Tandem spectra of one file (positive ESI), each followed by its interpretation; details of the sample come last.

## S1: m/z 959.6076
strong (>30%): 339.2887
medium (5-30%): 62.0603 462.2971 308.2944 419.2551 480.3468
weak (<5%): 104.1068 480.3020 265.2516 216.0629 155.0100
The ion is C46H93N2O14P2+. Class: Glycerophospholipids. tR 6.5 min. Energy setting: 27.5.
Assigned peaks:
- m/z 62.0603 C2H8NO+
- m/z 104.1068 C5H14NO+
- m/z 308.2944 C20H38NO+
- m/z 339.2887 C21H39O3+
- m/z 419.2551 C21H40O6P+
- m/z 462.2971 C23H45NO6P+
- m/z 480.3468 C31H46NO3+

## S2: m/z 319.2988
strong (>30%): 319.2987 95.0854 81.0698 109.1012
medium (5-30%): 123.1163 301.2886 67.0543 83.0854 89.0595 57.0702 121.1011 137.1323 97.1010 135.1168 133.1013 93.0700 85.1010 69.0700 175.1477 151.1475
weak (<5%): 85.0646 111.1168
The ion is C22H39O+. Class: Fatty Acyls. tR 6.6 min. Energy setting: 27.5.
Assigned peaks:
- m/z 57.0702 C4H9+
- m/z 67.0543 C5H7+
- m/z 69.0700 C5H9+
- m/z 81.0698 C6H9+
- m/z 83.0854 C6H11+
- m/z 85.0646 C5H9O+
- m/z 85.1010 C6H13+
- m/z 93.0700 C7H9+
- m/z 95.0854 C7H11+
- m/z 97.1010 C7H13+
- m/z 109.1012 C8H13+
- m/z 111.1168 C8H15+
- m/z 121.1011 C9H13+
- m/z 123.1163 C9H15+
- m/z 133.1013 C10H13+
- m/z 135.1168 C10H15+
- m/z 137.1323 C10H17+
- m/z 151.1475 C11H19+
- m/z 175.1477 C13H19+
- m/z 301.2886 C22H37+
- m/z 319.2987 C22H39O+ precursor

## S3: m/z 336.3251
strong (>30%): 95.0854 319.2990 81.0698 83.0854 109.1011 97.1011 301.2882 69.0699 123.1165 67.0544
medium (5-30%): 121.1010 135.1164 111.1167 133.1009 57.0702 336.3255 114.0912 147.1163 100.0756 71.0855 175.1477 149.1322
C22H42NO+; most likely C22H41NO as [M+H]+. No structure assigned. tR 6.6 min. Energy setting: 27.5.
Assigned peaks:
- m/z 57.0702 C4H9+
- m/z 67.0544 C5H7+
- m/z 69.0699 C5H9+
- m/z 71.0855 C5H11+
- m/z 81.0698 C6H9+
- m/z 83.0854 C6H11+
- m/z 95.0854 C7H11+
- m/z 97.1011 C7H13+
- m/z 100.0756 C5H10NO+
- m/z 109.1011 C8H13+
- m/z 111.1167 C8H15+
- m/z 114.0912 C6H12NO+
- m/z 121.1010 C9H13+
- m/z 123.1165 C9H15+
- m/z 133.1009 C10H13+
- m/z 135.1164 C10H15+
- m/z 147.1163 C11H15+
- m/z 149.1322 C11H17+
- m/z 175.1477 C13H19+
- m/z 301.2882 C22H37+
- m/z 319.2990 C22H39O+
- m/z 336.3255 C22H42NO+ precursor

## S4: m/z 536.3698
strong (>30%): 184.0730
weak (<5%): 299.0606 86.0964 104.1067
[M+H]+ of LPC 19:1, C27H54NO7P (rule-based lipid annotation). tR 6.6 min. Energy setting: 27.5.

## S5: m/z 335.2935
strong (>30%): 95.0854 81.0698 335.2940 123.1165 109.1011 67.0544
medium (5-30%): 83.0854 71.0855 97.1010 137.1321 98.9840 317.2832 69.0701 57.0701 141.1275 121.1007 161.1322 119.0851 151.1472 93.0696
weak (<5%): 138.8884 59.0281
The ion is C22H39O2+. tR 6.7 min. Energy setting: 27.5.
Assigned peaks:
- m/z 57.0701 C4H9+
- m/z 67.0544 C5H7+
- m/z 69.0701 C5H9+
- m/z 71.0855 C5H11+
- m/z 81.0698 C6H9+
- m/z 83.0854 C6H11+
- m/z 93.0696 C7H9+
- m/z 95.0854 C7H11+
- m/z 97.1010 C7H13+
- m/z 109.1011 C8H13+
- m/z 119.0851 C9H11+
- m/z 121.1007 C9H13+
- m/z 123.1165 C9H15+
- m/z 137.1321 C10H17+
- m/z 141.1275 C9H17O+
- m/z 151.1472 C11H19+
- m/z 161.1322 C12H17+
- m/z 317.2832 C22H37O+
- m/z 335.2940 C22H39O2+ precursor

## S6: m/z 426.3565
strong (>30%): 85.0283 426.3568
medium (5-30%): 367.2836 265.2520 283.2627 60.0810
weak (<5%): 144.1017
The ion is C25H48NO4+. tR 6.7 min. Energy setting: 27.5.
Assigned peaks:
- m/z 60.0810 C3H10N+
- m/z 85.0283 C4H5O2+
- m/z 265.2520 C18H33O+
- m/z 283.2627 C18H35O2+
- m/z 367.2836 C22H39O4+
- m/z 426.3568 C25H48NO4+ precursor

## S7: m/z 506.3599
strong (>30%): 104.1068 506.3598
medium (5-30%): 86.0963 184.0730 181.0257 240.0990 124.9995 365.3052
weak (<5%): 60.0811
[M+H]+ of LPC O-18:2, C26H52NO6P. tR 6.7 min. Energy setting: 27.5.
Assigned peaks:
- m/z 60.0811 C3H10N+
- m/z 86.0963 C5H12N+
- m/z 104.1068 C5H14NO+
- m/z 124.9995 C2H6O4P+
- m/z 181.0257 C5H10O5P+
- m/z 240.0990 C8H19NO5P+
- m/z 365.3052 C23H41O3+
- m/z 506.3598 C26H53NO6P+ precursor

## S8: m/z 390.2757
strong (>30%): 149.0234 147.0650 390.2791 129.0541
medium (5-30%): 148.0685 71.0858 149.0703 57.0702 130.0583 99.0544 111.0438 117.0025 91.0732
The ion is C22H41KNO2+. This ion alone may not settle the call. tR 6.7 min. Energy setting: 27.5.
Assigned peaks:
- m/z 57.0702 C4H9+
- m/z 71.0858 C5H11+
- m/z 111.0438 C6H7O2+
- m/z 390.2791 C22H41KNO2+ precursor

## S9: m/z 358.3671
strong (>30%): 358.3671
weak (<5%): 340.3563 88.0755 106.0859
The ion is C22H48NO2+. tR 6.7 min. Energy setting: 27.5.
Assigned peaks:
- m/z 340.3563 C22H46NO+
- m/z 358.3671 C22H48NO2+ precursor

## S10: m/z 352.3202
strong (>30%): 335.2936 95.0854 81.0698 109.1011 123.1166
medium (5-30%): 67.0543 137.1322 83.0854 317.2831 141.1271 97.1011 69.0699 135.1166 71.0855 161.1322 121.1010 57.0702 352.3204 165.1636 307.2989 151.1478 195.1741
The ion is C22H42NO2+. tR 6.8 min. Energy setting: 27.5.
Assigned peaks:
- m/z 57.0702 C4H9+
- m/z 67.0543 C5H7+
- m/z 69.0699 C5H9+
- m/z 71.0855 C5H11+
- m/z 81.0698 C6H9+
- m/z 83.0854 C6H11+
- m/z 95.0854 C7H11+
- m/z 97.1011 C7H13+
- m/z 109.1011 C8H13+
- m/z 121.1010 C9H13+
- m/z 123.1166 C9H15+
- m/z 135.1166 C10H15+
- m/z 137.1322 C10H17+
- m/z 141.1271 C9H17O+
- m/z 151.1478 C11H19+
- m/z 161.1322 C12H17+
- m/z 165.1636 C12H21+
- m/z 195.1741 C13H23O+
- m/z 307.2989 C21H39O+
- m/z 317.2831 C22H37O+
- m/z 335.2936 C22H39O2+
- m/z 352.3204 C22H42NO2+ precursor

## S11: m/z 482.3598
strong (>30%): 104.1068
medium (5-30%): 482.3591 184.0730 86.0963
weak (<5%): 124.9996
Lipid LPC O-16:0 (C24H52NO6P, [M+H]+), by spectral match. tR 6.8 min. Energy setting: 27.5.
Assigned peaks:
- m/z 86.0963 C5H12N+
- m/z 104.1068 C5H14NO+
- m/z 124.9996 C2H6O4P+
- m/z 482.3591 C24H53NO6P+ precursor

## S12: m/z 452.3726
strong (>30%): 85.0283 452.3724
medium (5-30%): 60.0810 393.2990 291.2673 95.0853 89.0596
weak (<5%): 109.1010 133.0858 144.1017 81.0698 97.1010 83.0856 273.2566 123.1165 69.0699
Lipid: CAR 20:2 (C27H49NO4, [M+H]+). tR 6.8 min. Energy setting: 27.5.
Assigned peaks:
- m/z 60.0810 C3H10N+
- m/z 85.0283 C4H5O2+
- m/z 95.0853 C7H11+
- m/z 109.1010 C8H13+
- m/z 291.2673 C20H35O+
- m/z 393.2990 C24H41O4+
- m/z 452.3724 C27H50NO4+ precursor

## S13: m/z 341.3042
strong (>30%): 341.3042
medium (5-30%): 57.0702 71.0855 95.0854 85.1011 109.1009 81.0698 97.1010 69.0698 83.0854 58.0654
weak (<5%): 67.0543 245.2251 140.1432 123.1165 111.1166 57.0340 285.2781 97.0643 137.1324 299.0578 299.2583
The ion is C21H41O3+. Class: Glycerolipids. May be an in-source fragment. tR 6.8 min. Energy setting: 27.5.
Assigned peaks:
- m/z 57.0340 C3H5O+
- m/z 57.0702 C4H9+
- m/z 67.0543 C5H7+
- m/z 69.0698 C5H9+
- m/z 71.0855 C5H11+
- m/z 81.0698 C6H9+
- m/z 83.0854 C6H11+
- m/z 85.1011 C6H13+
- m/z 95.0854 C7H11+
- m/z 97.0643 C6H9O+
- m/z 97.1010 C7H13+
- m/z 109.1009 C8H13+
- m/z 111.1166 C8H15+
- m/z 123.1165 C9H15+
- m/z 137.1324 C10H17+
- m/z 245.2251 C18H29+
- m/z 285.2781 C18H37O2+
- m/z 299.2583 C18H35O3+
- m/z 341.3042 C21H41O3+ precursor

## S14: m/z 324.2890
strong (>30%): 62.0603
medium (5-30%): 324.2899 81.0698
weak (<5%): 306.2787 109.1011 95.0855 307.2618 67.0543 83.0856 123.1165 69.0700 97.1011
[M+H]+ of NAE 18:2, C20H37NO2. tR 6.8 min. Energy setting: 27.5.
Assigned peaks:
- m/z 62.0603 C2H8NO+
- m/z 81.0698 C6H9+
- m/z 109.1011 C8H13+
- m/z 306.2787 C20H36NO+
- m/z 324.2899 C20H38NO2+ precursor

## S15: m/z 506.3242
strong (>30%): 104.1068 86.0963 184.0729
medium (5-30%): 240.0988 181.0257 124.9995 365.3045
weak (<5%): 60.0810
The ion is C25H49NO7P+. Class: Glycerophospholipids. tR 6.8 min. Energy setting: 27.5.
Assigned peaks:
- m/z 60.0810 C3H10N+
- m/z 86.0963 C5H12N+
- m/z 104.1068 C5H14NO+
- m/z 124.9995 C2H6O4P+
- m/z 181.0257 C5H10O5P+
- m/z 240.0988 C8H19NO5P+
- m/z 365.3045 C23H41O3+

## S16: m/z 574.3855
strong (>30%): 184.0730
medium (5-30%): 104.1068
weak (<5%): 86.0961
The ion is C30H57NO7P+. Class: Glycerophospholipids. tR 6.8 min. Energy setting: 27.5.
Assigned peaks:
- m/z 104.1068 C5H14NO+

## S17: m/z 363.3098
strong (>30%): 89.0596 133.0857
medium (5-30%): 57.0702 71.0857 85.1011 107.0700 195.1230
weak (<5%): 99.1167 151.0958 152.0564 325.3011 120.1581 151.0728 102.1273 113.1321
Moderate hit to 3,6,9,12-Tetraoxatetracosan-1-ol, CCCCCCCCCCCCOCCOCCOCCOCCO; C20H42O5 as [M+H]+. The formula is firmer than the structure. The spectrum does not place double bonds or branches. tR 6.8 min. Energy setting: 27.5.
Assigned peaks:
- m/z 57.0702 C4H9+
- m/z 71.0857 C5H11+
- m/z 85.1011 C6H13+
- m/z 99.1167 C7H15+
- m/z 107.0700 C4H11O3+
- m/z 113.1321 C8H17+
- m/z 151.0958 C6H15O4+
- m/z 195.1230 C8H19O5+

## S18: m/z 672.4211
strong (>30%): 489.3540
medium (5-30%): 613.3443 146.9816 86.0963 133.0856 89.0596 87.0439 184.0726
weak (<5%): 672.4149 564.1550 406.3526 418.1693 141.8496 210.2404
[M+Na]+ of PC 25:1;O, C33H64NO9P. tR 6.9 min. Energy setting: 27.5.
Assigned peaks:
- m/z 86.0963 C5H12N+
- m/z 87.0439 C4H7O2+
- m/z 146.9816 C2H5NaO4P+
- m/z 489.3540 C28H50NaO5+
- m/z 613.3443 C30H55NaO9P+
- m/z 672.4149 C33H64NNaO9P+ precursor

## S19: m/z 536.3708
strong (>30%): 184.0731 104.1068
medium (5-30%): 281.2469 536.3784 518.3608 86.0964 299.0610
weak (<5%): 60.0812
Fragments are those of a lysophosphatidylcholine. Mass fits LPC 19:1, C27H54NO7P, as [M+H]+. tR 7.0 min. Energy setting: 27.5.
Assigned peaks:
- m/z 86.0964 C5H12N+
- m/z 104.1068 C5H14NO+
- m/z 281.2469 C18H33O2+
- m/z 518.3608 C27H53NO6P+

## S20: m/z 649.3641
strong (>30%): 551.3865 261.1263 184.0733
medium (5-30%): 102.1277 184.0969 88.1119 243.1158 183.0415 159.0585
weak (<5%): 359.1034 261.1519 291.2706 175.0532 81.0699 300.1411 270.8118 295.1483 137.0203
C31H58N2O8PS+; most likely C31H57N2O8PS as [M+H]+. No structure assigned. Class: Carboxylic acids and derivatives. tR 7.0 min. Energy setting: 27.5.
Assigned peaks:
- m/z 88.1119 C5H14N+
- m/z 102.1277 C6H16N+
- m/z 159.0585 C6H11N2OS+
- m/z 183.0415 C5H12O5P+
- m/z 184.0969 C9H14NO3+
- m/z 359.1034 C11H24N2O7PS+
- m/z 551.3865 C31H55N2O4S+
Possible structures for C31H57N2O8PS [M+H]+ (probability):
- 0.21 CCCCCC=CCC=CCCCCCCCCCC(=O)SCCNC(=O)CCNC(=O)C(O)C(C)(C)COP(=O)(O)O (in silico)
- 0.79 other

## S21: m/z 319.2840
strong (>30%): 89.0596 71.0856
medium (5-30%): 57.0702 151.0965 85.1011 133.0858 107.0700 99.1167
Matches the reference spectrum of Triethylene Glycol Monododecyl Ether. Formula C18H38O4, ion [M+H]+, structure CCCCCCCCCCCCOCCOCCOCCO. Chain isomers are possible. tR 7.0 min. Energy setting: 27.5.
Assigned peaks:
- m/z 57.0702 C4H9+
- m/z 71.0856 C5H11+
- m/z 85.1011 C6H13+
- m/z 99.1167 C7H15+
- m/z 107.0700 C4H11O3+
- m/z 151.0965 C6H15O4+

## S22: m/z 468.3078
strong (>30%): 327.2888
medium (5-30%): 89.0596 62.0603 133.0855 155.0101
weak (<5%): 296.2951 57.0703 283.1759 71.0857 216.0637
[M+H]+ of LPE 17:0, C22H46NO7P (rule-based lipid annotation). tR 7.0 min. Energy setting: 27.5.
Assigned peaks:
- m/z 57.0703 C4H9+
- m/z 62.0603 C2H8NO+
- m/z 89.0596 C4H9O2+
- m/z 133.0855 C6H13O3+
- m/z 155.0101 C3H8O5P+
- m/z 296.2951 C19H38NO+
- m/z 327.2888 C20H39O3+

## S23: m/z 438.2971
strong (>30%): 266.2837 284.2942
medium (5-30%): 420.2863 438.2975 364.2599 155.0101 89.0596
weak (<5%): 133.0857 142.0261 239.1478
LPE O-16:1, C21H44NO6P, [M+H]+ (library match). tR 7.0 min. Energy setting: 27.5.
Assigned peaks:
- m/z 142.0261 C2H9NO4P+
- m/z 155.0101 C3H8O5P+
- m/z 266.2837 C18H36N+
- m/z 284.2942 C18H38NO+
- m/z 364.2599 C18H39NO4P+
- m/z 420.2863 C21H43NO5P+
- m/z 438.2975 C21H45NO6P+ precursor

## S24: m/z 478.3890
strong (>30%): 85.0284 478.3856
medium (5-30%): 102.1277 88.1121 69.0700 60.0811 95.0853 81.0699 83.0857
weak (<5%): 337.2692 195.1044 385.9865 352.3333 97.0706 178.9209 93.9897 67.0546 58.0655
The ion is C29H52NO4+. tR 7.1 min. Energy setting: 27.5.
Assigned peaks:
- m/z 60.0811 C3H10N+
- m/z 69.0700 C5H9+
- m/z 81.0699 C6H9+
- m/z 83.0857 C6H11+
- m/z 85.0284 C4H5O2+
- m/z 88.1121 C5H14N+
- m/z 95.0853 C7H11+
- m/z 102.1277 C6H16N+
- m/z 478.3856 C29H52NO4+ precursor

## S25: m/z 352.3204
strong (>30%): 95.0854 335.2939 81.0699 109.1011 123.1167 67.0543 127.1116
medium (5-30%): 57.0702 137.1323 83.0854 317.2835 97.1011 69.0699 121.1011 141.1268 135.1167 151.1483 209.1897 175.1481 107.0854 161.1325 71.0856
The ion is C22H42NO2+. Class: Fatty Acyls. May be an in-source fragment. tR 7.1 min. Energy setting: 27.5.
Assigned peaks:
- m/z 57.0702 C4H9+
- m/z 67.0543 C5H7+
- m/z 69.0699 C5H9+
- m/z 71.0856 C5H11+
- m/z 81.0699 C6H9+
- m/z 83.0854 C6H11+
- m/z 95.0854 C7H11+
- m/z 97.1011 C7H13+
- m/z 107.0854 C8H11+
- m/z 109.1011 C8H13+
- m/z 121.1011 C9H13+
- m/z 123.1167 C9H15+
- m/z 127.1116 C8H15O+
- m/z 135.1167 C10H15+
- m/z 137.1323 C10H17+
- m/z 141.1268 C9H17O+
- m/z 151.1483 C11H19+
- m/z 161.1325 C12H17+
- m/z 175.1481 C13H19+
- m/z 209.1897 C14H25O+
- m/z 317.2835 C22H37O+
- m/z 335.2939 C22H39O2+

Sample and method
Instrument: Thermo Q Exactive Orbitrap
Run details: run type: pooled QC; method: positive mode; genotype: CHCHD10 S55L Het; material: Heart; treatment: Control Diet; chromatography: Reversed phase; Imtakt Cadenza CD-C18 (150 x 2.1mm, 3um)
Study: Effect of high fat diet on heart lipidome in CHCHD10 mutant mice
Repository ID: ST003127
